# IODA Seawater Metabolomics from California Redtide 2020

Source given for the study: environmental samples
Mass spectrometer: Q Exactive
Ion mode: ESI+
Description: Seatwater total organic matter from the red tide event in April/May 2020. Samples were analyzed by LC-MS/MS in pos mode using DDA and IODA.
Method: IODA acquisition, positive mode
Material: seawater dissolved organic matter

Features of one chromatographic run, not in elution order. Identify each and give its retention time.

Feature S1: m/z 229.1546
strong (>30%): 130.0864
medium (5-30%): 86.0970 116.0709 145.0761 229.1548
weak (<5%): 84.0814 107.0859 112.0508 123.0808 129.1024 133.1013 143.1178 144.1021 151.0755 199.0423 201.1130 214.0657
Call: Likely formula C11H20N2O3 ([M+H]+, ion C11H21N2O3+). Estimated probability 0.98. tR 2.77 min.

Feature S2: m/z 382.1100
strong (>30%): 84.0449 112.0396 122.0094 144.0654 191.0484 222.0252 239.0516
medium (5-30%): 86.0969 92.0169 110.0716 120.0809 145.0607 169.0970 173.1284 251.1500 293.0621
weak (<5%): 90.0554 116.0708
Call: Likely formula C13H23N3O6S2 ([M+H]+, ion C13H24N3O6S2+). Likely class: Carboxylic acids and derivatives. Estimated probability 0.97. tR 3.31 min.

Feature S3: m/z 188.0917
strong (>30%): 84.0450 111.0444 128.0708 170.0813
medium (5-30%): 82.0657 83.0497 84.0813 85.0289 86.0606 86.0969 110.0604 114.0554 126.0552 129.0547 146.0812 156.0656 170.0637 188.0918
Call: Composition C8H14NO4+; not identified further. Likely class: Organooxygen compounds. Estimated probability 1.00. tR 1.43 min.

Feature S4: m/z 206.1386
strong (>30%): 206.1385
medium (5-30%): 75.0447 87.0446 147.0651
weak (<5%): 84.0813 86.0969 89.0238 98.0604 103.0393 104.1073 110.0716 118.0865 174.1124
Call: Composition C9H20NO4+; not identified further. Estimated probability 1.00. tR 0.90 min.

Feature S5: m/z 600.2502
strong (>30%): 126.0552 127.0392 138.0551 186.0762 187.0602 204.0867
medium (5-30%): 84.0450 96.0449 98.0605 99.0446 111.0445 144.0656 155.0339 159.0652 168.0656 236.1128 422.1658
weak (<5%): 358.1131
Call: Likely formula C24H41NO16 ([M+H]+, ion C24H42NO16+). Likely class: Organooxygen compounds. Estimated probability 0.99. tR 2.02 min.

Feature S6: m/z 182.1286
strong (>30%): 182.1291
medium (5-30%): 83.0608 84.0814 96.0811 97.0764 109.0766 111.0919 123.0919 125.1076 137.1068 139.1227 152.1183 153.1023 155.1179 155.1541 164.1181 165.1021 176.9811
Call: Composition C9H16N3O+; not identified further. Estimated probability 0.95. tR 0.49 min.

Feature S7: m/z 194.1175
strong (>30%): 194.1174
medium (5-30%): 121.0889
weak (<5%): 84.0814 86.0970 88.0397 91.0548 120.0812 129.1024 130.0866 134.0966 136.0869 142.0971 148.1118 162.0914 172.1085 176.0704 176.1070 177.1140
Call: Composition C11H16NO2+; not identified further. Estimated probability 0.98. tR 1.33 min.

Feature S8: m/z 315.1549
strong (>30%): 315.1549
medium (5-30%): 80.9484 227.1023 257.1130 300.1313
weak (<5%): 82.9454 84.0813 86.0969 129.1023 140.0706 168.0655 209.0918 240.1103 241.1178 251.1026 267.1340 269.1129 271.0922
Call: Likely formula C14H22N2O6 ([M+H]+, ion C14H23N2O6+). Estimated probability 0.98. tR 0.89 min.

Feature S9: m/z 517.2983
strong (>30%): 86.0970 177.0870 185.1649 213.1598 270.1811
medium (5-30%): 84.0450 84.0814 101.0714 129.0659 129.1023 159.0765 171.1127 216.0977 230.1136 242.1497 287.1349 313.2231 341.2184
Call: Likely formula C22H40N6O8 ([M+H]+, ion C22H41N6O8+). Estimated probability 0.99. tR 2.80 min.

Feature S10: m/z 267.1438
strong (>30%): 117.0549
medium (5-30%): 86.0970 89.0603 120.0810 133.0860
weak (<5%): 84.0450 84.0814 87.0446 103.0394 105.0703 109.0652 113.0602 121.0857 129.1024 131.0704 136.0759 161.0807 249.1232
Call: Likely formula C11H22O7 ([M+H]+, ion C11H23O7+). Estimated probability 0.98. tR 3.28 min.
Candidates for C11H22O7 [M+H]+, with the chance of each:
0.37 COC(=O)COCCOCCOCCOCCO
0.63 none of these

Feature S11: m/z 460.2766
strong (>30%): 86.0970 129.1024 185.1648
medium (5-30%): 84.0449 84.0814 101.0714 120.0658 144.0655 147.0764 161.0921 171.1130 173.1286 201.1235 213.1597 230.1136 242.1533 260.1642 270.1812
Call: Likely formula C20H37N5O7 ([M+H]+, ion C20H38N5O7+). Estimated probability 0.97. tR 2.76 min.

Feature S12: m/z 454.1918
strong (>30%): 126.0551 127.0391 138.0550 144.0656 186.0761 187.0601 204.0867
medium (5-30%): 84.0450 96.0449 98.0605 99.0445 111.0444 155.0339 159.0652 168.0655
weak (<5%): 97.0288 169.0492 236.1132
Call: Composition C18H32NO12+; not identified further. Estimated probability 1.00. tR 1.78 min.

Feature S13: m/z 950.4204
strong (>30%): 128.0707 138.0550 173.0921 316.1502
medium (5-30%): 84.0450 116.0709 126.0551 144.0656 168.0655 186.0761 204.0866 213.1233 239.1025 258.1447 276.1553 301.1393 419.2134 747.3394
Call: Likely formula C39H63N7O20 ([M+H]+, ion C39H64N7O20+). Estimated probability 0.99. tR 3.44 min.

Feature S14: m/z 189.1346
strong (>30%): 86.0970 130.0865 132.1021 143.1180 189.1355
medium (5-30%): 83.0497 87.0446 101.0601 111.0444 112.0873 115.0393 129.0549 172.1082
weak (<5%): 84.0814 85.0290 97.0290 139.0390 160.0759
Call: Composition C7H17N4O2+; not identified further. Estimated probability 0.99. tR 1.82 min.

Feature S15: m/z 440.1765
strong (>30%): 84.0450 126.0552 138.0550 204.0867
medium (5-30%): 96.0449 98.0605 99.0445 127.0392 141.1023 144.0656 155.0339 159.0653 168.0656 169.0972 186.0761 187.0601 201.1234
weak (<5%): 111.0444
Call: Likely formula C17H29NO12 ([M+H]+, ion C17H30NO12+). Likely class: Organooxygen compounds. Estimated probability 0.96. tR 2.08 min.

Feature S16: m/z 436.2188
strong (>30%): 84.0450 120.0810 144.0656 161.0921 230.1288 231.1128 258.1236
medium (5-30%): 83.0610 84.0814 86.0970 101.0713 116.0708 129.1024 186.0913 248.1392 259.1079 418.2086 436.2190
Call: Likely formula C20H29N5O6 ([M+H]+, ion C20H30N5O6+). Likely class: Polypeptides. Estimated probability 1.00. tR 3.12 min.
Candidates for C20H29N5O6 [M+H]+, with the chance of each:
0.17 COC(=O)C(CCC(N)=O)NC(=O)C(Cc1ccccc1)NC(=O)C(N)CCC(N)=O (in silico)
0.83 none of these

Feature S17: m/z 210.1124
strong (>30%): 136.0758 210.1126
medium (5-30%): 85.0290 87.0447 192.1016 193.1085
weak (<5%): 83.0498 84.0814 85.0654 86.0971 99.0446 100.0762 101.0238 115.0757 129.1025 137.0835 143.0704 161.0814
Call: Composition C11H16NO3+; not identified further. Estimated probability 1.00. tR 0.97 min.

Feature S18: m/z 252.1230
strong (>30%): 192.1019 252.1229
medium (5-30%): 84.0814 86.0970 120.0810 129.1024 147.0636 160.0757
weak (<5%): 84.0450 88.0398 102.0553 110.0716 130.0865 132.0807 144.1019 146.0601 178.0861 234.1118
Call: Likely formula C13H17NO4 ([M+H]+, ion C13H18NO4+). Estimated probability 0.95. tR 2.30 min.

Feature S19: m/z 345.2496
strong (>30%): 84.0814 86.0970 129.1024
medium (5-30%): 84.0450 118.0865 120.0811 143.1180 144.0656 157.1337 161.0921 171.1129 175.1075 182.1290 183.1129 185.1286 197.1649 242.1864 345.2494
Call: Likely formula C16H32N4O4 ([M+H]+, ion C16H33N4O4+). Estimated probability 0.94. tR 2.08 min.

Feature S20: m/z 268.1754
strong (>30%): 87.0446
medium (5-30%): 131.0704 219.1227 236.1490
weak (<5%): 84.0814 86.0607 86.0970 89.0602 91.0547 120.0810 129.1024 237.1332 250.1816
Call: Likely formula C11H22O6 ([M+NH4]+, ion C11H26NO6+). Estimated probability 0.96. tR 3.45 min.
Candidates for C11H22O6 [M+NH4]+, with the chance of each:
0.12 methyl 3-[2-[2-(2-methoxyethoxy)ethoxy]ethoxy]propanoate, COCCOCCOCCOCCC(=O)OC
0.88 none of these

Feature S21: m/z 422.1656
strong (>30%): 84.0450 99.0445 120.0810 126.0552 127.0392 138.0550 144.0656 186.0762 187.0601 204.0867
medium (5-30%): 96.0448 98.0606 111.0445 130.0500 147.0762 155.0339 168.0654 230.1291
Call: Composition C17H28NO11+; not identified further. Estimated probability 1.00. tR 1.40 min.

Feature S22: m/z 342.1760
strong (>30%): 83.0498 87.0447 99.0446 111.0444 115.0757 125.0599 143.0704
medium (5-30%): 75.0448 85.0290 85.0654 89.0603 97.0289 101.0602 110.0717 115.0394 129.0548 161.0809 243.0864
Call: Likely formula C13H24O9 ([M+NH4]+, ion C13H28NO9+). Estimated probability 0.98. tR 2.18 min.

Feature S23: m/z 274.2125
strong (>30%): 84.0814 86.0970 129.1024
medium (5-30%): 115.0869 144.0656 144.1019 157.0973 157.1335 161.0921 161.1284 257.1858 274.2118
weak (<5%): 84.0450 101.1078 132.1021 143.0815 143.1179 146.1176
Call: Likely formula C13H27N3O3 ([M+H]+, ion C13H28N3O3+). Estimated probability 0.93. tR 2.21 min.

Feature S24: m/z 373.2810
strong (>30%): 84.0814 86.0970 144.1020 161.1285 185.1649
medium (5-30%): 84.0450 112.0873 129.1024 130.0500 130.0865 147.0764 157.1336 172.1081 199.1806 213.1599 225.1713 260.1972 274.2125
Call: Likely formula C18H36N4O4 ([M+H]+, ion C18H37N4O4+). Likely class: Polypeptides. Estimated probability 0.97. tR 2.22 min.

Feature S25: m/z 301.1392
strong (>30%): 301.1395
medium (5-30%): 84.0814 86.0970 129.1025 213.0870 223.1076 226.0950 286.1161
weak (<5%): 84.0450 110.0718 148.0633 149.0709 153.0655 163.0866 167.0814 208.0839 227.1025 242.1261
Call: Likely formula C13H20N2O6 ([M+H]+, ion C13H21N2O6+). Estimated probability 0.94. tR 1.55 min.
